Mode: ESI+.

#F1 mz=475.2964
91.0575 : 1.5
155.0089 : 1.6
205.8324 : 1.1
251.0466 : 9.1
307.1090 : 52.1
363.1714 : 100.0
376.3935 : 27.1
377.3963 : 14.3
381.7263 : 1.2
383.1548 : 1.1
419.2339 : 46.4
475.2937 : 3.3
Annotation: C28H44O4P+; most likely C28H43O4P as [M+H]+. No structure assigned. Likely class: Organic phosphoric acids and derivatives. Confidence 0.97. RT = 55.9 min.
Possible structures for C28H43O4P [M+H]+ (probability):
- bis(2,4-ditert-butylphenyl) hydrogen phosphate, CC(C)(C)c1ccc(OP(=O)(O)Oc2ccc(C(C)(C)C)cc2C(C)(C)C)c(C(C)(C)C)c1 (35%)
- other (65%)

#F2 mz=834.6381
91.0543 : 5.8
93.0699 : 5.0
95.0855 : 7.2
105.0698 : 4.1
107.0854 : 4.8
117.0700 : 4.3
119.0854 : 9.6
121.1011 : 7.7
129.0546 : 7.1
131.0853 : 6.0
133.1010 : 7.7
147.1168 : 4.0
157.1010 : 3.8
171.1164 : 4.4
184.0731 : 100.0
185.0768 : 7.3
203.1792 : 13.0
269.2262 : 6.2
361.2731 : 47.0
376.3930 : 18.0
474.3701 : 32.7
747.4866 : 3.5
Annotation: Ion formula C49H89NO7P+; adduct and structure open. Confidence 0.93. RT = 56.4 min

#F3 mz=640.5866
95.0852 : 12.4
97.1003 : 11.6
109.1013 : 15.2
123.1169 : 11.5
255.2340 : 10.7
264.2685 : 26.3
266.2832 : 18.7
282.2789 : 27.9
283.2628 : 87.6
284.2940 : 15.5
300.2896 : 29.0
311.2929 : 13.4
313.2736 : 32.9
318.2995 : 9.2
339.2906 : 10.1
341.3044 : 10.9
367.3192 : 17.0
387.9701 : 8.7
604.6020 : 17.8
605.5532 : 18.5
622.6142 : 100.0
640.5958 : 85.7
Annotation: Level 4: C39H78NO5+. RT = 56.7 min

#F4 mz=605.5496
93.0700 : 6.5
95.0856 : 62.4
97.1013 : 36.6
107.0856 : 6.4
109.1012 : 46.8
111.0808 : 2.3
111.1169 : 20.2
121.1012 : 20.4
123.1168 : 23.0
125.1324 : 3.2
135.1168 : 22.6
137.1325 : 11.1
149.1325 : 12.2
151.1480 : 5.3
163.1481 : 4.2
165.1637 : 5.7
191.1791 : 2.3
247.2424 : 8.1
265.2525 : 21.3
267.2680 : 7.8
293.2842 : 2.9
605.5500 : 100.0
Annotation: Main product ions: 123.1168 C9H15+, 109.1012 C8H13+, 97.1013 C7H13+, 95.0856 C7H11+. Ion formula C39H73O4+; adduct and structure open. Confidence 1.00. RT = 56.9 min

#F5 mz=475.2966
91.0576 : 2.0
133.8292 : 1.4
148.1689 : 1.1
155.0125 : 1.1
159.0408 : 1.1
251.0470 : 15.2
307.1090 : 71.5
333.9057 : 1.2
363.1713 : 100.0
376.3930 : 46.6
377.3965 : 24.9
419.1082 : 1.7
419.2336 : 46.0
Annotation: C28H44O4P+; most likely C28H43O4P as [M+H]+. No structure assigned. Likely class: Organic phosphoric acids and derivatives. Confidence 0.96. RT = 56.9 min.
Possible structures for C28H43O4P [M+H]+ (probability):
- bis(2,4-ditert-butylphenyl) hydrogen phosphate, CC(C)(C)c1ccc(OP(=O)(O)Oc2ccc(C(C)(C)C)cc2C(C)(C)C)c(C(C)(C)C)c1 (35%)
- other (65%)

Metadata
Sample origin: Homo sapiens
MS platform: LTQ Orbitrap Velos
Study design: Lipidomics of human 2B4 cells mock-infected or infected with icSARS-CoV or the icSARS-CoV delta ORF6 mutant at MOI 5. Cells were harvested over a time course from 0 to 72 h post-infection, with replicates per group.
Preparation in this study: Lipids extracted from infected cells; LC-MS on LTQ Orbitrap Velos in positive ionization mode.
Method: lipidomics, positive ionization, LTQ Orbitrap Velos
Time: 48 h post-infection
Strain: 2B4
Dose: MOI 5
Treatment: icSARS-CoV infection
Material: cells
Title: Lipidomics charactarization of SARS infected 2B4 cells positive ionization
Keywords: proteomics
Accession: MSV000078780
